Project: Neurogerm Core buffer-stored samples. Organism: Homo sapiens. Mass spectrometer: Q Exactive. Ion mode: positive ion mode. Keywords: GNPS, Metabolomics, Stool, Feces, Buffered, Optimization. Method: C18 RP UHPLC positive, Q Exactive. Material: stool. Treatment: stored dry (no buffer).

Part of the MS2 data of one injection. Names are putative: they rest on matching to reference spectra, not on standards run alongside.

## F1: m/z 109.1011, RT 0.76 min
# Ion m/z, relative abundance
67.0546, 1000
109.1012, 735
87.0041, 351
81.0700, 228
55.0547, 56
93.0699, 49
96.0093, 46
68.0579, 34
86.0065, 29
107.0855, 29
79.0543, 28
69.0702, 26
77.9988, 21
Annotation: Ion formula C8H13+; adduct and structure open.
Peak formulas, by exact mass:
  55.0547: C4H7+ (loss of C4H6)
  67.0546: C5H7+ (loss of C3H6)
  81.0700: C6H9+ (loss of C2H4)
  93.0699: C7H9+ (loss of CH4)
  109.1012: precursor

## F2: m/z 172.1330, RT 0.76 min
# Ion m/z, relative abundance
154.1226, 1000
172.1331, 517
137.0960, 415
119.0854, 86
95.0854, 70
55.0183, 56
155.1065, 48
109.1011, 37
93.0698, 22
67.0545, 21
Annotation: [M+H]+ of gabapentin (C9H17NO2); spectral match. NCC1(CC(=O)O)CCCCC1. Class: Carboxylic acids and derivatives.
Peak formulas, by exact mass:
  55.0183: C3H3O+ (loss of C6H15NO)
  67.0545: C5H7+ (loss of C4H11NO2)
  93.0698: C7H9+ (loss of C2H9NO2)
  95.0854: C7H11+ (loss of C2H7NO2)
  109.1011: C8H13+ (loss of CH5NO2)
  119.0854: C9H11+ (loss of 2 H2O + NH3)
  137.0960: C9H13O+ (loss of H2O + NH3)
  154.1226: C9H16NO+ (loss of H2O)
  155.1065: C9H15O2+ (loss of NH3)
  172.1331: precursor

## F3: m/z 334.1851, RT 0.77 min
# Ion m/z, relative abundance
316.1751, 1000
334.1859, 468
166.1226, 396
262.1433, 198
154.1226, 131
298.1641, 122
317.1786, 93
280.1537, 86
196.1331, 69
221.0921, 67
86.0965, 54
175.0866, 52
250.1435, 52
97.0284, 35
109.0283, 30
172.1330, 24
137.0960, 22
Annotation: Ion C15H28NO7+, likely [M+H]+ of C15H27NO7; structure open.
Peak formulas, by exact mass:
  86.0965: C5H12N+
  154.1226: C9H16NO+ (loss of C6H12O6)
  166.1226: C10H16NO+ (loss of C5H12O6)
  196.1331: C11H18NO2+ (loss of C4H10O5)
  250.1435: C14H20NO3+ (loss of CH8O4)
  262.1433: C15H20NO3+ (loss of H8O4)
  280.1537: C15H22NO4+ (loss of 3 H2O)
  298.1641: C15H24NO5+ (loss of 2 H2O)
  316.1751: C15H26NO6+ (loss of H2O)
  334.1859: precursor

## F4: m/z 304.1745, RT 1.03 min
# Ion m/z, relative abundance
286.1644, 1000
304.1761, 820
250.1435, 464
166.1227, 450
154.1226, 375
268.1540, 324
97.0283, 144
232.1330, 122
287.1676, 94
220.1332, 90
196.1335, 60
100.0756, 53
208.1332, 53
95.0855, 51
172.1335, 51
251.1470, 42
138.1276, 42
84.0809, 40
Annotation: Ion C14H26NO6+, likely [M+H]+ of C14H25NO6; structure open.
Structure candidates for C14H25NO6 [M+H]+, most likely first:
  O=C(O)CC1(CNCC2(O)OCC(O)C2O)CCCCC1 (in silico), p=14%
  CC(C)CC1CC(=O)N(CC2(O)OCC(O)C(O)C2O)C1, p=3%
  other, p=83%
Peak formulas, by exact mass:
  84.0809: C5H10N+
  95.0855: C7H11+
  97.0283: C5H5O2+
  100.0756: C5H10NO+
  138.1276: C9H16N+ (loss of C5H10O6)
  154.1226: C9H16NO+ (loss of C5H10O5)
  166.1227: C10H16NO+ (loss of C4H10O5)
  172.1335: C9H18NO2+ (loss of C5H8O4)
  196.1335: C11H18NO2+ (loss of C3H8O4)
  208.1332: C12H18NO2+ (loss of C2H8O4)
  220.1332: C13H18NO2+ (loss of CH8O4)
  232.1330: C14H18NO2+ (loss of H8O4)
  250.1435: C14H20NO3+ (loss of 3 H2O)
  268.1540: C14H22NO4+ (loss of 2 H2O)
  286.1644: C14H24NO5+ (loss of H2O)
  304.1761: precursor

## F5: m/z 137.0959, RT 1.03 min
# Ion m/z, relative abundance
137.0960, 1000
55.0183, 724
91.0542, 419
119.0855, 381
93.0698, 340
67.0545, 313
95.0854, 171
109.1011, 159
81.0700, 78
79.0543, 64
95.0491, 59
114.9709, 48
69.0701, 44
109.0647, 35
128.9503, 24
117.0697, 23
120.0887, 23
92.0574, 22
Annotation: Ion formula C9H13O+; adduct and structure open. Possibly formed in the source.
Peak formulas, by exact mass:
  55.0183: C3H3O+ (loss of C6H10)
  67.0545: C5H7+ (loss of C4H6O)
  69.0701: C5H9+ (loss of C4H4O)
  79.0543: C6H7+ (loss of C3H6O)
  81.0700: C6H9+ (loss of C3H4O)
  91.0542: C7H7+ (loss of C2H6O)
  93.0698: C7H9+ (loss of C2H4O)
  95.0491: C6H7O+ (loss of C3H6)
  95.0854: C7H11+ (loss of C2H2O)
  109.0647: C7H9O+ (loss of C2H4)
  109.1011: C8H13+ (loss of CO)
  119.0855: C9H11+ (loss of H2O)
  137.0960: precursor

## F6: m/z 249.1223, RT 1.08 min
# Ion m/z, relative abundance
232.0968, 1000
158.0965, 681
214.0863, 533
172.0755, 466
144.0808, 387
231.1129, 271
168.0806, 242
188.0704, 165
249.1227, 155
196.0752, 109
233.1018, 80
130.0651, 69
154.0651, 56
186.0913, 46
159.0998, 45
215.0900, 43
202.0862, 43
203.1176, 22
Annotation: Ion C13H17N2O3+, likely [M+H]+ of C13H16N2O3; structure open.
Structure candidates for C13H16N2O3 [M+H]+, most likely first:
  2-amino-3-[2-(2-hydroxyethyl)-1H-indol-3-yl]propanoic acid, NC(Cc1c(CCO)[nH]c2ccccc12)C(=O)O, p=19%
  NC(CC12OCCC1Nc1ccccc12)C(=O)O, p=3%
  NC(CC12CCOC1Nc1ccccc12)C(=O)O, p=3%
  other, p=75%
Peak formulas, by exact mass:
  130.0651: C9H8N+ (loss of C4H9NO3)
  144.0808: C10H10N+ (loss of C3H7NO3)
  154.0651: C11H8N+ (loss of C2H9NO3)
  158.0965: C11H12N+ (loss of C2H5NO3)
  168.0806: C12H10N+ (loss of CH7NO3)
  172.0755: C11H10NO+ (loss of C2H7NO2)
  186.0913: C12H12NO+ (loss of CH5NO2)
  188.0704: C11H10NO2+ (loss of C2H7NO)
  196.0752: C13H10NO+ (loss of 2 H2O + NH3)
  202.0862: C12H12NO2+ (loss of CH5NO)
  214.0863: C13H12NO2+ (loss of H2O + NH3)
  231.1129: C13H15N2O2+ (loss of H2O)
  232.0968: C13H14NO3+ (loss of NH3)
  249.1227: precursor

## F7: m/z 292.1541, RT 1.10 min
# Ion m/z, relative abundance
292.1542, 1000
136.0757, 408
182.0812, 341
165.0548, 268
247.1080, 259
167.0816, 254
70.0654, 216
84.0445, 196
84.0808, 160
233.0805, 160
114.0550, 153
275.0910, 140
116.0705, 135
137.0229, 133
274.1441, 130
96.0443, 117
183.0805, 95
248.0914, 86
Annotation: Ion C16H22NO4+, likely [M+H]+ of C16H21NO4; structure open. Likely class: Carboxylic acids and derivatives.
Structure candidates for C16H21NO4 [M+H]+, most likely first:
  CCCCC=CC(=O)NC(Cc1ccc(O)cc1)C(=O)O (in silico), p=17%
  O=C(NC(Cc1ccc(O)cc1)C(=O)O)C1CCCCC1, p=17%
  other, p=66%
Peak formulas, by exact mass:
  70.0654: C4H8N+
  84.0445: C4H6NO+
  84.0808: C5H10N+
  96.0443: C5H6NO+ (loss of C11H16O3)
  114.0550: C5H8NO2+ (loss of C11H14O2)
  116.0705: C5H10NO2+ (loss of C11H12O2)
  136.0757: C8H10NO+ (loss of C8H12O3)
  137.0229: C7H5O3+ (loss of C9H17NO)
  165.0548: C9H9O3+ (loss of C7H13NO)
  182.0812: C9H12NO3+ (loss of C7H10O)
  183.0805: C13H11O+ (loss of C3H11NO3)
  233.0805: C13H13O4+ (loss of C3H9N)
  248.0914: C13H14NO4+ (loss of C3H8)
  274.1441: C16H20NO3+ (loss of H2O)
  292.1542: precursor

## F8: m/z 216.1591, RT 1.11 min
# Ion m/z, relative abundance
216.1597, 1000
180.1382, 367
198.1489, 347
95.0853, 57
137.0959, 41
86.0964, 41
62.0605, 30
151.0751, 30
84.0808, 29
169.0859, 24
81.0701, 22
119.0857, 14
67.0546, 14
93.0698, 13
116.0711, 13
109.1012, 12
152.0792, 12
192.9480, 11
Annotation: Ion C11H22NO3+, likely [M+H]+ of C11H21NO3; structure open.
Peak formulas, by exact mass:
  62.0605: C2H8NO+ (loss of C9H14O2)
  81.0701: C6H9+ (loss of C5H13NO3)
  84.0808: C5H10N+ (loss of C6H12O3)
  86.0964: C5H12N+ (loss of C6H10O3)
  95.0853: C7H11+ (loss of C4H11NO3)
  137.0959: C9H13O+ (loss of C2H9NO2)
  180.1382: C11H18NO+ (loss of 2 H2O)
  198.1489: C11H20NO2+ (loss of H2O)
  216.1597: precursor

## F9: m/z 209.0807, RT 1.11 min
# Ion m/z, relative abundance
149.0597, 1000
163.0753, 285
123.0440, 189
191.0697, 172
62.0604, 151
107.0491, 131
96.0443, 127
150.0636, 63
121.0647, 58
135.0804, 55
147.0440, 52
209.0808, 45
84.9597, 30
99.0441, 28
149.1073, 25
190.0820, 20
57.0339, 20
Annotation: Ion formula C11H13O4+; adduct and structure open.
Peak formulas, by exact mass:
  107.0491: C7H7O+ (loss of C4H6O3)
  121.0647: C8H9O+ (loss of C3H4O3)
  123.0440: C7H7O2+ (loss of C4H6O2)
  135.0804: C9H11O+ (loss of C2H2O3)
  147.0440: C9H7O2+ (loss of C2H6O2)
  149.0597: C9H9O2+ (loss of C2H4O2)
  163.0753: C10H11O2+ (loss of CH2O2)
  191.0697: C11H11O3+ (loss of H2O)
  209.0808: precursor

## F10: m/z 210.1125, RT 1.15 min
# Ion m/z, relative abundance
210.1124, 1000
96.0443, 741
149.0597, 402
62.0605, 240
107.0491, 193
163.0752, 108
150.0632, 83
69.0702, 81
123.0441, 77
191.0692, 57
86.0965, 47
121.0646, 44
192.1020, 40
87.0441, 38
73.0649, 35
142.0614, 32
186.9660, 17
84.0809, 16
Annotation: Ion formula C11H16NO3+; adduct and structure open.
Peak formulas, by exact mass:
  62.0605: C2H8NO+ (loss of C9H8O2)
  69.0702: C5H9+ (loss of C6H7NO3)
  73.0649: C4H9O+ (loss of C7H7NO2)
  86.0965: C5H12N+ (loss of C6H4O3)
  87.0441: C4H7O2+ (loss of C7H9NO)
  96.0443: C5H6NO+ (loss of C6H10O2)
  107.0491: C7H7O+ (loss of C4H9NO2)
  121.0646: C8H9O+ (loss of C3H7NO2)
  123.0441: C7H7O2+ (loss of C4H9NO)
  149.0597: C9H9O2+ (loss of C2H7NO)
  163.0752: C10H11O2+ (loss of CH5NO)
  192.1020: C11H14NO2+ (loss of H2O)
  210.1124: precursor

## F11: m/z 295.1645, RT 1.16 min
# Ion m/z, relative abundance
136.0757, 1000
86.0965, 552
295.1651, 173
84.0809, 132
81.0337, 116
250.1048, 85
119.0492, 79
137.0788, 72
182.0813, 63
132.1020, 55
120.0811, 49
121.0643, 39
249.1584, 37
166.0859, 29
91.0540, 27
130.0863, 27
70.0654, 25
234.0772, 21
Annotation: [M+H]+ of C15H22N2O4: H-Leu-Tyr-OH, CC(C)CC(N)C(=O)NC(Cc1ccc(O)cc1)C(=O)O, or an isomer much like it. Likely class: Carboxylic acids and derivatives.
Structure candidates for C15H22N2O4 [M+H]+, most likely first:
  H-Leu-Tyr-OH, CC(C)CC(N)C(=O)NC(Cc1ccc(O)cc1)C(=O)O, p=44%
  Ile-Tyr, CCC(C)C(N)C(=O)NC(Cc1ccc(O)cc1)C(=O)O, p=7%
  other, p=49%
Peak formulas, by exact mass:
  81.0337: C5H5O+
  84.0809: C5H10N+
  86.0965: C5H12N+
  119.0492: C8H7O+ (loss of C7H16N2O3)
  120.0811: C8H10N+ (loss of C7H13NO4)
  132.1020: C6H14NO2+ (loss of C9H9NO2)
  136.0757: C8H10NO+ (loss of C7H13NO3)
  182.0813: C9H12NO3+ (loss of C6H11NO)
  295.1651: precursor

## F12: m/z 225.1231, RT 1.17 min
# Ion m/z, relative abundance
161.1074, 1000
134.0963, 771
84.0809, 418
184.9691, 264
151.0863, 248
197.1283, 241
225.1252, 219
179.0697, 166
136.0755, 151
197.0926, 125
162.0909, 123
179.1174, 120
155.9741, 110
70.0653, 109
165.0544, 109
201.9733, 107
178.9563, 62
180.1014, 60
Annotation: Ion C11H17N2O3+, likely [M+H]+ of C11H16N2O3; structure open.
Structure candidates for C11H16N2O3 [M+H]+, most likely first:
  2-amino-6-(2-formylpyrrol-1-yl)hexanoic acid, NC(CCCCn1cccc1C=O)C(=O)O, p=20%
  O=CNC(CCCCn1cccc1)C(=O)O (in silico), p=5%
  other, p=75%
Peak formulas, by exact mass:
  70.0653: C4H8N+ (loss of C7H9NO3)
  84.0809: C5H10N+ (loss of C6H7NO3)
  134.0963: C9H12N+ (loss of C2H5NO3)
  136.0755: C8H10NO+ (loss of C3H7NO2)
  151.0863: C8H11N2O+ (loss of C3H6O2)
  161.1074: C10H13N2+ (loss of CH2O2 + H2O)
  162.0909: C10H12NO+ (loss of CH5NO2)
  165.0544: C9H9O3+ (loss of C2H8N2)
  179.0697: C10H11O3+ (loss of CH6N2)
  179.1174: C10H15N2O+ (loss of CH2O2)
  180.1014: C10H14NO2+ (loss of CH3NO)
  197.0926: C9H13N2O3+ (loss of C2H4)
  197.1283: C10H17N2O2+ (loss of CO)
  225.1252: precursor
